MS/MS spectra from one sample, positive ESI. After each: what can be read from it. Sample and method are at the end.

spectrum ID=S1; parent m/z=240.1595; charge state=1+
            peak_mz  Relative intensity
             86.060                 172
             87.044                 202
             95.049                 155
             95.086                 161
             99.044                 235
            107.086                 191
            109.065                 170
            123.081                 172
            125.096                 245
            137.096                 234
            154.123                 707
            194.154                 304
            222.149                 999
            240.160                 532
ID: Likely formula C13H21NO3 ([M+H]+, ion C13H22NO3+). Estimated probability 0.79. Retention 149 s.
Peak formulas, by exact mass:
  86.060 C4H8NO+ (loss of C9H14O2)
  87.044 C4H7O2+ (loss of C9H15NO)
  95.049 C6H7O+ (loss of C7H15NO2)
  95.086 C7H11+ (loss of C6H11NO3)
  99.044 C5H7O2+ (loss of C8H15NO)
  107.086 C8H11+ (loss of C5H11NO3)
  109.065 C7H9O+ (loss of C6H13NO2)
  137.096 C9H13O+ (loss of C4H9NO2)
  154.123 C9H16NO+ (loss of C4H6O2)
  194.154 C12H20NO+ (loss of CH2O2)
  222.149 C13H20NO2+ (loss of H2O)
  240.160 C13H22NO3+ precursor

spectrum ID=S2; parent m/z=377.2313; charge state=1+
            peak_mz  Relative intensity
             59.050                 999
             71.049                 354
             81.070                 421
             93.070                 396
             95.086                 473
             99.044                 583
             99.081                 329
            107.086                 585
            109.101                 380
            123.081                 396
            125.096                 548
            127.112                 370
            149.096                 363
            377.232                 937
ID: Level 4: C22H33O5+. Retention 217 s.
Peak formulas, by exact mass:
  59.050 C3H7O+
  71.049 C4H7O+
  81.070 C6H9+
  93.070 C7H9+
  95.086 C7H11+
  99.044 C5H7O2+
  99.081 C6H11O+
  107.086 C8H11+
  109.101 C8H13+
  127.112 C8H15O+
  149.096 C10H13O+
  377.232 C22H33O5+ precursor

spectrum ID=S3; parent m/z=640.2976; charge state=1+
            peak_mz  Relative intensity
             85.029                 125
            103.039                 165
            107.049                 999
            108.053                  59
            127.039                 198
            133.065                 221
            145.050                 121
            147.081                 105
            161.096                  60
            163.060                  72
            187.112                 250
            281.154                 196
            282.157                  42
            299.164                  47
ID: Likely formula C31H42O13 ([M+NH4]+, ion C31H46NO13+). Estimated probability 0.99. Retention 142 s.
Peak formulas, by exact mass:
  85.029 C4H5O2+
  103.039 C4H7O3+
  107.049 C7H7O+
  127.039 C6H7O3+
  133.065 C9H9O+
  145.050 C6H9O4+
  147.081 C10H11O+
  161.096 C11H13O+
  163.060 C6H11O5+
  187.112 C13H15O+
  281.154 C19H21O2+
  299.164 C19H23O3+

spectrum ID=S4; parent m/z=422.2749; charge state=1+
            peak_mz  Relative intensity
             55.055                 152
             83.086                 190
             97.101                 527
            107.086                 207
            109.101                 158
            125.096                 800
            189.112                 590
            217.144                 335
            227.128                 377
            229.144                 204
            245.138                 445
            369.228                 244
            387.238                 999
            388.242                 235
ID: Likely formula C20H36O8 ([M+NH4]+, ion C20H40NO8+). Estimated probability 0.98. Retention 176 s.
Peak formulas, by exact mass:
  55.055 C4H7+
  83.086 C6H11+
  97.101 C7H13+
  107.086 C8H11+
  109.101 C8H13+
  189.112 C9H17O4+
  217.144 C11H21O4+
  227.128 C12H19O4+ (loss of C8H21NO4)
  229.144 C12H21O4+ (loss of C8H19NO4)
  245.138 C12H21O5+ (loss of C8H19NO3)
  369.228 C20H33O6+ (loss of 2 H2O + NH3)
  387.238 C20H35O7+ (loss of H2O + NH3)

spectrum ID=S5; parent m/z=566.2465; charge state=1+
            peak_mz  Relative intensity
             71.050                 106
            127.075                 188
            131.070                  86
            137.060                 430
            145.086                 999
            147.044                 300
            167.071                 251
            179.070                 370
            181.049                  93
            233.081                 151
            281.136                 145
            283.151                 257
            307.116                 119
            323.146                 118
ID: Likely formula C24H36O14 ([M+NH4]+, ion C24H40NO14+). Estimated probability 0.95. Retention 114 s.
Peak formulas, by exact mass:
  71.050 C4H7O+
  127.075 C7H11O2+
  131.070 C6H11O3+
  137.060 C8H9O2+
  145.086 C7H13O3+
  147.044 C9H7O2+
  167.071 C9H11O3+
  179.070 C10H11O3+
  181.049 C9H9O4+
  233.081 C13H13O4+

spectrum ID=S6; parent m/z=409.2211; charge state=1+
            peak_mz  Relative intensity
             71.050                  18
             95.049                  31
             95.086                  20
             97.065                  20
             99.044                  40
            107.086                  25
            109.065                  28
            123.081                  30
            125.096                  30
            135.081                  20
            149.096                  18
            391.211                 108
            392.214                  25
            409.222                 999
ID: Likely formula C20H34O7 ([M+Na]+, ion C20H34NaO7+). Estimated probability 0.92. Retention 134 s.
Peak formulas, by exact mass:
  71.050 C4H7O+
  95.049 C6H7O+
  95.086 C7H11+
  97.065 C6H9O+
  99.044 C5H7O2+
  107.086 C8H11+
  109.065 C7H9O+
  149.096 C10H13O+
  391.211 C20H32NaO6+ (loss of H2O)
  409.222 C20H34NaO7+ precursor

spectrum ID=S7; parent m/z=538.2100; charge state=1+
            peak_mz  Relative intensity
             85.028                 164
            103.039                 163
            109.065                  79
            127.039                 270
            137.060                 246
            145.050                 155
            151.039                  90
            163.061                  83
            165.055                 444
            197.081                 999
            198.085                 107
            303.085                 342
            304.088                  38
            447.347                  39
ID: Likely formula C22H32O14 ([M+NH4]+, ion C22H36NO14+). Estimated probability 0.97. Retention 58 s.
Peak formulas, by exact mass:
  85.028 C4H5O2+
  103.039 C4H7O3+
  109.065 C7H9O+
  127.039 C6H7O3+
  137.060 C8H9O2+
  145.050 C6H9O4+
  151.039 C8H7O3+
  163.061 C6H11O5+
  165.055 C9H9O3+
  197.081 C10H13O4+

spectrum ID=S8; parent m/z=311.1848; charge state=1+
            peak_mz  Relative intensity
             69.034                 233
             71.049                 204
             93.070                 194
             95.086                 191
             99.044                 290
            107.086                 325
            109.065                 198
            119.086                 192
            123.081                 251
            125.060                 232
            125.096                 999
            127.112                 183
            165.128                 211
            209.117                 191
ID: Ion formula C17H27O5+; adduct and structure open. This ion alone may not settle the call. Estimated probability 0.95. Retention 126 s.
Peak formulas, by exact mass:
  69.034 C4H5O+
  71.049 C4H7O+
  93.070 C7H9+
  95.086 C7H11+
  99.044 C5H7O2+
  107.086 C8H11+
  109.065 C7H9O+
  119.086 C9H11+ (loss of C8H16O5)
  125.060 C7H9O2+ (loss of C10H18O3)
  127.112 C8H15O+ (loss of C9H12O4)
  165.128 C11H17O+ (loss of C6H10O4)
  209.117 C12H17O3+ (loss of C5H10O2)

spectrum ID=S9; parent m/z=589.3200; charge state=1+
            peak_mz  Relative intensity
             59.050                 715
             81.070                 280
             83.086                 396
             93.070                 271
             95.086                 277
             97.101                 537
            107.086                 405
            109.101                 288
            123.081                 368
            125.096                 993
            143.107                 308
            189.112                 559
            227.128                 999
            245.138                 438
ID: Ion formula C29H49O12+; adduct and structure open. This ion alone may not settle the call. Estimated probability 0.90. Retention 209 s.
Peak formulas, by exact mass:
  59.050 C3H7O+
  81.070 C6H9+
  83.086 C6H11+
  93.070 C7H9+
  95.086 C7H11+
  97.101 C7H13+
  107.086 C8H11+
  109.101 C8H13+
  143.107 C8H15O2+
  189.112 C9H17O4+
  227.128 C12H19O4+
  245.138 C12H21O5+

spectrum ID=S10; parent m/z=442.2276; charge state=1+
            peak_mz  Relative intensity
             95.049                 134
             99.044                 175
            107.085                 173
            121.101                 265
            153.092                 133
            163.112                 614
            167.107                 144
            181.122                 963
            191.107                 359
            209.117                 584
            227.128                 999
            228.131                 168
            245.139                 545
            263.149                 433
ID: Likely formula C18H32O11 ([M+NH4]+, ion C18H36NO11+). Estimated probability 0.96. Retention 111 s.
Peak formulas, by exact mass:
  95.049 C6H7O+
  99.044 C5H7O2+
  107.085 C8H11+
  153.092 C9H13O2+
  163.112 C11H15O+
  167.107 C10H15O2+
  181.122 C11H17O2+
  191.107 C12H15O2+
  209.117 C12H17O3+
  227.128 C12H19O4+
  245.139 C12H21O5+ (loss of C6H15NO6)
  263.149 C12H23O6+ (loss of C6H13NO5)

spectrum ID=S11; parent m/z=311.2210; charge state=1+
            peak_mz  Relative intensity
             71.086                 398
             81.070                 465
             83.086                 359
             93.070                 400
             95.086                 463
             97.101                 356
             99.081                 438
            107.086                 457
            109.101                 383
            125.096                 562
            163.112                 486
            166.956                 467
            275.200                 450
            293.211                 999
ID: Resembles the [M+H]+ spectrum of FA 18:2;O (m/z 297.2424); the precursor differs by +O -H2. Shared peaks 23, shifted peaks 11. So [M+H]+ of C18H30O4. Treat the relationship as a lead only. Retention 189 s.
Peak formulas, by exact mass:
  71.086 C5H11+
  81.070 C6H9+
  83.086 C6H11+
  93.070 C7H9+
  95.086 C7H11+
  97.101 C7H13+
  99.081 C6H11O+
  107.086 C8H11+
  109.101 C8H13+
  163.112 C11H15O+ (loss of C7H16O3)
  275.200 C18H27O2+ (loss of 2 H2O)
  293.211 C18H29O3+ (loss of H2O)

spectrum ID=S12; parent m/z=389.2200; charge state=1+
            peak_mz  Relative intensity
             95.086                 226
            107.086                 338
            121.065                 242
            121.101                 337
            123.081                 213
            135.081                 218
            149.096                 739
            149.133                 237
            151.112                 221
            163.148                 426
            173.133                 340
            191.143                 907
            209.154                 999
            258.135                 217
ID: Likely formula C19H32O8 ([M+H]+, ion C19H33O8+). Class: Fatty Acyls. Estimated probability 0.97. Retention 115 s.
Peak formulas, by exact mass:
  95.086 C7H11+
  107.086 C8H11+
  121.065 C8H9O+
  149.096 C10H13O+
  149.133 C11H17+
  151.112 C10H15O+
  163.148 C12H19+
  173.133 C13H17+
  191.143 C13H19O+ (loss of C6H14O7)
  209.154 C13H21O2+ (loss of C6H12O6)

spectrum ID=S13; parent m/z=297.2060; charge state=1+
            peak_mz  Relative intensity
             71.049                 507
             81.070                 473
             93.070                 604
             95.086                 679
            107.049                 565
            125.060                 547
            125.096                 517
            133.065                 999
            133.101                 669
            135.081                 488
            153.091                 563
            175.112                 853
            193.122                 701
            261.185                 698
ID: Ion formula C17H29O4+; adduct and structure open. Estimated probability 0.94. Retention 142 s.
Peak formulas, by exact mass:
  71.049 C4H7O+
  81.070 C6H9+
  93.070 C7H9+
  95.086 C7H11+
  107.049 C7H7O+ (loss of C10H22O3)
  125.060 C7H9O2+ (loss of C10H20O2)
  133.065 C9H9O+ (loss of C8H20O3)
  133.101 C10H13+ (loss of C7H16O4)
  153.091 C9H13O2+ (loss of C8H16O2)
  193.122 C12H17O2+ (loss of C5H12O2)
  261.185 C17H25O2+ (loss of 2 H2O)

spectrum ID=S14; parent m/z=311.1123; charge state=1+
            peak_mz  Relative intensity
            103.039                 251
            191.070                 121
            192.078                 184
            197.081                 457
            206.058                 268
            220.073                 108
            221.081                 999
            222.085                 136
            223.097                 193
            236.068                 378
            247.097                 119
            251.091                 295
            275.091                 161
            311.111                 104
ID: Ion formula C15H19O7+; adduct and structure open. Estimated probability 0.99. Retention 98 s.
Peak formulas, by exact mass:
  103.039 C4H7O3+
  191.070 C11H11O3+ (loss of C4H8O4)
  192.078 C11H12O3+•
  197.081 C10H13O4+ (loss of C5H6O3)
  206.058 C11H10O4+•
  220.073 C12H12O4+•
  221.081 C12H13O4+ (loss of C3H6O3)
  223.097 C12H15O4+ (loss of C3H4O3)
  236.068 C12H12O5+•
  247.097 C14H15O4+ (loss of CH2O2 + H2O)
  251.091 C13H15O5+ (loss of C2H4O2)
  275.091 C15H15O5+ (loss of 2 H2O)
  311.111 C15H19O7+ precursor

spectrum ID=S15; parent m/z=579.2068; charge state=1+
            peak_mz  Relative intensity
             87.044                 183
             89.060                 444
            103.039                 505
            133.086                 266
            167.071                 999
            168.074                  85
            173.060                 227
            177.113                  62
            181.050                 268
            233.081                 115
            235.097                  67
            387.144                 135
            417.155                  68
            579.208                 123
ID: Ion formula C28H35O13+; adduct and structure open. Estimated probability 0.98. Retention 123 s.
Peak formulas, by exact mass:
  87.044 C4H7O2+
  89.060 C4H9O2+
  103.039 C4H7O3+
  133.086 C6H13O3+
  167.071 C9H11O3+
  173.060 C11H9O2+
  177.113 C8H17O4+
  181.050 C9H9O4+
  233.081 C13H13O4+
  235.097 C13H15O4+
  387.144 C21H23O7+ (loss of C7H12O6)
  417.155 C22H25O8+ (loss of C6H10O5)
  579.208 C28H35O13+ precursor

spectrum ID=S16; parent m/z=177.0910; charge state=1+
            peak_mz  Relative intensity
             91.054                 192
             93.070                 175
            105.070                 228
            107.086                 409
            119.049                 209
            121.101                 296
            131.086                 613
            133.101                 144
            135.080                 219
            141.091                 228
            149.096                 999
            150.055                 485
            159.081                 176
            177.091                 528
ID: Ion formula C11H13O2+; adduct and structure open. Estimated probability 1.00. Retention 74 s.
Peak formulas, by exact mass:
  91.054 C7H7+ (loss of C4H6O2)
  93.070 C7H9+ (loss of C4H4O2)
  105.070 C8H9+ (loss of C3H4O2)
  107.086 C8H11+ (loss of C3H2O2)
  119.049 C8H7O+ (loss of C3H6O)
  131.086 C10H11+ (loss of CH2O2)
  133.101 C10H13+ (loss of CO2)
  149.096 C10H13O+ (loss of CO)
  159.081 C11H11O+ (loss of H2O)
  177.091 C11H13O2+ precursor

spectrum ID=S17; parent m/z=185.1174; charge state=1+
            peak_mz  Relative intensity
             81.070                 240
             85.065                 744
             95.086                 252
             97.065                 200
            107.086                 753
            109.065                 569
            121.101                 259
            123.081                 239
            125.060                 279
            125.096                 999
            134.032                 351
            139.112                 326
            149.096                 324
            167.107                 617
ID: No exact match. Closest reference: 6-[(2Z)-pent-2-en-1-yl]oxan-2-one, CCC=CCC1CCCC(=O)O1 ([M+H]+ 169.1223), shifted by +15.9949 (+O). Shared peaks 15, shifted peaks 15. So [M+H]+ of C10H16O3. The link is tentative. Retention 78 s.
Peak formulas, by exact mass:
  81.070 C6H9+ (loss of C4H8O3)
  85.065 C5H9O+ (loss of C5H8O2)
  95.086 C7H11+ (loss of C3H6O3)
  97.065 C6H9O+ (loss of C4H8O2)
  107.086 C8H11+ (loss of C2H6O3)
  109.065 C7H9O+ (loss of C3H8O2)
  125.060 C7H9O2+ (loss of C3H8O)
  139.112 C9H15O+ (loss of CH2O2)
  149.096 C10H13O+ (loss of 2 H2O)
  167.107 C10H15O2+ (loss of H2O)

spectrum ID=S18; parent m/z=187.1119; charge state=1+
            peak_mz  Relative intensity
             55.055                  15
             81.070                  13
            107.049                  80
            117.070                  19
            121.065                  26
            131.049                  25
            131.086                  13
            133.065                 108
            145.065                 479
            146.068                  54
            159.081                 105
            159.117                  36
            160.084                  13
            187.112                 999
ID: Ion formula C13H15O+; adduct and structure open. Estimated probability 0.99. Retention 134 s.
Peak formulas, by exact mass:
  107.049 C7H7O+ (loss of C6H8)
  121.065 C8H9O+ (loss of C5H6)
  131.049 C9H7O+ (loss of C4H8)
  133.065 C9H9O+ (loss of C4H6)
  145.065 C10H9O+ (loss of C3H6)
  159.081 C11H11O+ (loss of C2H4)
  159.117 C12H15+ (loss of CO)
  187.112 C13H15O+ precursor

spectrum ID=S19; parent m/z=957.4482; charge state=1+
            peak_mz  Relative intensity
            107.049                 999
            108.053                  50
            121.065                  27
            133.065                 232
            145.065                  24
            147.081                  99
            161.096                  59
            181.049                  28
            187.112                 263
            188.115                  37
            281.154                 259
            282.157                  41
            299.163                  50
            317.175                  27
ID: Ion formula C50H69O18+; adduct and structure open. Estimated probability 0.93. Retention 136 s.
Peak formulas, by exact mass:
  107.049 C7H7O+
  133.065 C9H9O+
  147.081 C10H11O+
  161.096 C11H13O+
  187.112 C13H15O+
  281.154 C19H21O2+
  299.163 C19H23O3+
Chance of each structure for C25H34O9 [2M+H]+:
  0.30 OCC1OC(OC(CCc2ccc(O)cc2)CC(O)CCc2ccc(O)cc2)C(O)C(O)C1O
  0.70 something else

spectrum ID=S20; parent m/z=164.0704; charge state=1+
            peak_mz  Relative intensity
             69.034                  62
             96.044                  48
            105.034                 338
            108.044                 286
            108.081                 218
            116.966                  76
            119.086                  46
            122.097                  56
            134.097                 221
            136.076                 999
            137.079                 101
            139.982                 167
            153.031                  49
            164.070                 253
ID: Ion formula C9H10NO2+; adduct and structure open. Estimated probability 0.99. Retention 49 s.
Peak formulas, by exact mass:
  69.034 C4H5O+ (loss of C5H5NO)
  96.044 C5H6NO+ (loss of C4H4O)
  105.034 C7H5O+ (loss of C2H5NO)
  108.044 C6H6NO+ (loss of C3H4O)
  108.081 C7H10N+ (loss of C2O2)
  136.076 C8H10NO+ (loss of CO)
  164.070 C9H10NO2+ precursor
Chance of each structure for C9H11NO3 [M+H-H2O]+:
  0.18 4-(2-methylidene-5-oxopyrrol-1-yl)butanoic acid, C=C1C=CC(=O)N1CCCC(=O)O
  0.04 4-(2-Formyl-1H-pyrrol-1-yl)butanoic acid, O=Cc1cccn1CCCC(=O)O
  0.78 something else

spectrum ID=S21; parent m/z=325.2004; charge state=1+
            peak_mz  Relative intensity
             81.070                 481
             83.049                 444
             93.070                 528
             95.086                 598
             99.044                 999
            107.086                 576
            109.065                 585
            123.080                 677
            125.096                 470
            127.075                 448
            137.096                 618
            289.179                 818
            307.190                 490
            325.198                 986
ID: Unknown. Retention 166 s.

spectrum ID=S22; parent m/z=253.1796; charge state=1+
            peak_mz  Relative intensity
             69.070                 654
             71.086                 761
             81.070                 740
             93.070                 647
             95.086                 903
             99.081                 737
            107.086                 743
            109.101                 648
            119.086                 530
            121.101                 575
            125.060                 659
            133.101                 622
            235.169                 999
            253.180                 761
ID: Ion formula C15H25O3+; adduct and structure open. Estimated probability 1.00. Retention 198 s.
Peak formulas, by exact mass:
  69.070 C5H9+ (loss of C10H16O3)
  71.086 C5H11+ (loss of C10H14O3)
  81.070 C6H9+ (loss of C9H16O3)
  93.070 C7H9+ (loss of C8H16O3)
  95.086 C7H11+ (loss of C8H14O3)
  99.081 C6H11O+ (loss of C9H14O2)
  107.086 C8H11+ (loss of C7H14O3)
  109.101 C8H13+ (loss of C7H12O3)
  119.086 C9H11+ (loss of C6H14O3)
  125.060 C7H9O2+ (loss of C8H16O)
  133.101 C10H13+ (loss of C5H12O3)
  235.169 C15H23O2+ (loss of H2O)
  253.180 C15H25O3+ precursor

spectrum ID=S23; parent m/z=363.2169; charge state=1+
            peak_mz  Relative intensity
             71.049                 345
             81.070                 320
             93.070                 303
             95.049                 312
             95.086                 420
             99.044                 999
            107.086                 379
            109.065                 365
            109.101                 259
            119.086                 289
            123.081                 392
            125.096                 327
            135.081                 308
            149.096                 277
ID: Ion formula C21H31O5+; adduct and structure open. Estimated probability 0.94. Retention 168 s.
Peak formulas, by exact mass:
  71.049 C4H7O+
  81.070 C6H9+
  93.070 C7H9+
  95.049 C6H7O+
  95.086 C7H11+
  99.044 C5H7O2+
  107.086 C8H11+
  109.065 C7H9O+
  109.101 C8H13+
  119.086 C9H11+
  149.096 C10H13O+

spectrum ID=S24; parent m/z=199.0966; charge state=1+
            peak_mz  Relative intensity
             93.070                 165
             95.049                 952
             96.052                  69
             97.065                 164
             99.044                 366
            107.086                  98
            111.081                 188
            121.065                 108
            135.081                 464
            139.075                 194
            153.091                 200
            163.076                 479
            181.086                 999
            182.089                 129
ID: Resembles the [M+H]+ spectrum of a known compound (CC=CC(CC(=O)O)CC(=O)O, m/z 173.0808); the precursor differs by +C2H2. (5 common, 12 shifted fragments) Likely C10H14O4, observed as [M+H]+. The scaffold is a hypothesis. Retention 101 s.
Peak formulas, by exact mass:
  95.049 C6H7O+ (loss of C4H8O3)
  107.086 C8H11+ (loss of C2H4O4)
  111.081 C7H11O+ (loss of C3H4O3)
  121.065 C8H9O+ (loss of C2H6O3)
  139.075 C8H11O2+ (loss of C2H4O2)
  153.091 C9H13O2+ (loss of CH2O2)
  163.076 C10H11O2+ (loss of 2 H2O)
  181.086 C10H13O3+ (loss of H2O)

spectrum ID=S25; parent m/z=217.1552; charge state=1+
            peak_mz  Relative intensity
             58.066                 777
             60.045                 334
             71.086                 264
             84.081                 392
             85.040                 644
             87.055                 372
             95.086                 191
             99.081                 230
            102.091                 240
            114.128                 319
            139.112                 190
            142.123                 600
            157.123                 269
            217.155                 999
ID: Ion formula C10H21N2O3+; adduct and structure open. Estimated probability 0.99. Retention 126 s.
Peak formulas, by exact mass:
  58.066 C3H8N+ (loss of C7H13NO3)
  60.045 C2H6NO+ (loss of C8H15NO2)
  71.086 C5H11+ (loss of C5H10N2O3)
  84.081 C5H10N+ (loss of C5H11NO3)
  85.040 C3H5N2O+ (loss of C7H16O2)
  87.055 C3H7N2O+ (loss of C7H14O2)
  95.086 C7H11+ (loss of C3H10N2O3)
  99.081 C6H11O+ (loss of C4H10N2O2)
  102.091 C5H12NO+ (loss of C5H9NO2)
  114.128 C7H16N+ (loss of C3H5NO3)
  139.112 C9H15O+ (loss of CH6N2O2)
  142.123 C8H16NO+ (loss of C2H5NO2)
  157.123 C9H17O2+ (loss of CH4N2O)
  217.155 C10H21N2O3+ precursor

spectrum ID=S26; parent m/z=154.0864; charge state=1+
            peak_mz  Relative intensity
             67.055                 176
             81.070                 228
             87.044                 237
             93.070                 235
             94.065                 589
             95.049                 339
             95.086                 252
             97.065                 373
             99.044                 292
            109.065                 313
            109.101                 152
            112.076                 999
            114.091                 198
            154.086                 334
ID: Ion formula C8H12NO2+; adduct and structure open. Estimated probability 0.99. Retention 61 s.
Peak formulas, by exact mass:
  67.055 C5H7+ (loss of C3H5NO2)
  81.070 C6H9+ (loss of C2H3NO2)
  87.044 C4H7O2+ (loss of C4H5N)
  93.070 C7H9+ (loss of CH3NO2)
  94.065 C6H8N+ (loss of C2H4O2)
  95.049 C6H7O+ (loss of C2H5NO)
  95.086 C7H11+ (loss of CHNO2)
  97.065 C6H9O+ (loss of C2H3NO)
  99.044 C5H7O2+ (loss of C3H5N)
  109.065 C7H9O+ (loss of CH3NO)
  112.076 C6H10NO+ (loss of C2H2O)
  154.086 C8H12NO2+ precursor

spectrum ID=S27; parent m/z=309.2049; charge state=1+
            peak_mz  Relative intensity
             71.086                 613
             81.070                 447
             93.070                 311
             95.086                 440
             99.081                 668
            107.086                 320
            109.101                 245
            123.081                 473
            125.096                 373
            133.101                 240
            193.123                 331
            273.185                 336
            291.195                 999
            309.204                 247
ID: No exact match. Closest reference: FA 18:3;O ([M+H]+ 295.2268), shifted by +13.9793 (+O -H2). 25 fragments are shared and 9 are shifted. Likely C18H28O4, observed as [M+H]+. The formula is firmer than the structure. Retention 226 s.
Peak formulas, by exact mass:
  71.086 C5H11+
  81.070 C6H9+
  93.070 C7H9+
  95.086 C7H11+
  99.081 C6H11O+
  107.086 C8H11+
  109.101 C8H13+
  133.101 C10H13+ (loss of C8H16O4)
  193.123 C12H17O2+ (loss of C6H12O2)
  291.195 C18H27O3+ (loss of H2O)
  309.204 C18H29O4+ precursor

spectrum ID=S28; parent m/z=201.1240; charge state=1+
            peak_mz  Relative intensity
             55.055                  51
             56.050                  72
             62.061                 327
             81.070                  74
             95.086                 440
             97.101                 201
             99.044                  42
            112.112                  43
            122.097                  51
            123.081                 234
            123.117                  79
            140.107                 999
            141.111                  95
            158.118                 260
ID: Ion formula C9H17N2O3+; adduct and structure open. Estimated probability 1.00. Retention 92 s.
Peak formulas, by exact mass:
  55.055 C4H7+ (loss of C5H10N2O3)
  56.050 C3H6N+ (loss of C6H11NO3)
  62.061 C2H8NO+ (loss of C7H9NO2)
  81.070 C6H9+ (loss of C3H8N2O3)
  95.086 C7H11+ (loss of C2H6N2O3)
  97.101 C7H13+ (loss of C2H4N2O3)
  99.044 C5H7O2+ (loss of C4H10N2O)
  112.112 C7H14N+ (loss of C2H3NO3)
  122.097 C8H12N+ (loss of CH5NO3)
  140.107 C8H14NO+ (loss of CH3NO2)
  158.118 C8H16NO2+ (loss of HNCO)

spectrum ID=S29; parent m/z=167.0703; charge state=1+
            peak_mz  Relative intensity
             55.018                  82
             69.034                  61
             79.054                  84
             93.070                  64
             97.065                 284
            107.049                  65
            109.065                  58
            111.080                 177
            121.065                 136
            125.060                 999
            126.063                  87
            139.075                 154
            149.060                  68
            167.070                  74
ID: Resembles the [M+H-H2O]+ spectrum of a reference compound (CC1(C)C2CCC1(C(=O)O)C(=O)C2, m/z 165.0910); the precursor differs by +O -CH2. (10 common, 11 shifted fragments) Ion formula C9H11O3+. Treat the relationship as a lead only. Retention 51 s.
Peak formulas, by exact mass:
  55.018 C3H3O+ (loss of C6H8O2)
  69.034 C4H5O+ (loss of C5H6O2)
  79.054 C6H7+ (loss of C3H4O3)
  93.070 C7H9+ (loss of C2H2O3)
  97.065 C6H9O+ (loss of C3H2O2)
  107.049 C7H7O+ (loss of C2H4O2)
  109.065 C7H9O+ (loss of C2H2O2)
  111.080 C7H11O+ (loss of C2O2)
  121.065 C8H9O+ (loss of CH2O2)
  125.060 C7H9O2+ (loss of C2H2O)
  139.075 C8H11O2+ (loss of CO)
  149.060 C9H9O2+ (loss of H2O)
  167.070 C9H11O3+ precursor

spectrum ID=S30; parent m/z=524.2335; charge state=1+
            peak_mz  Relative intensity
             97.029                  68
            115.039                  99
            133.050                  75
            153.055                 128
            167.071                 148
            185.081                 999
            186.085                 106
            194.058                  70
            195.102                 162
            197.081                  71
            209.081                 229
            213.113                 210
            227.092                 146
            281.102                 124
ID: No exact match. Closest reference: 2-[(3,4,5-trihydroxyoxan-2-yl)oxymethyl]-6-(3,4,5-trimethoxyphenoxy)oxane-3,4,5-triol, COc1cc(OC2OC(COC3OCC(O)C(O)C3O)C(O)C(O)C2O)cc(OC)c1OC ([M+NH4]+ 496.2025), shifted by +28.0313 (+C2H4). (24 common, 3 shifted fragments) That gives C22H34O13 ([M+NH4]+). The formula is firmer than the structure. Retention 98 s.
Peak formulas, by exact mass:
  97.029 C5H5O2+
  115.039 C5H7O3+
  133.050 C5H9O4+
  153.055 C8H9O3+
  167.071 C9H11O3+
  185.081 C9H13O4+
  195.102 C11H15O3+
  197.081 C10H13O4+
  209.081 C11H13O4+
  213.113 C11H17O4+
  227.092 C11H15O5+
  281.102 C14H17O6+

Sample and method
Organism or sample type: Homo sapiens
MS platform: Q Exactive
Study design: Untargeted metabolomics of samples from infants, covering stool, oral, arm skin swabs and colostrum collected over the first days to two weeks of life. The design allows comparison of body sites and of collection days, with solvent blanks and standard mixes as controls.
Sample: extract: ethanol-water (9:1); time: day 1; material: oral cavity swab; method: C18 reverse phase, positive ESI, Q Exactive
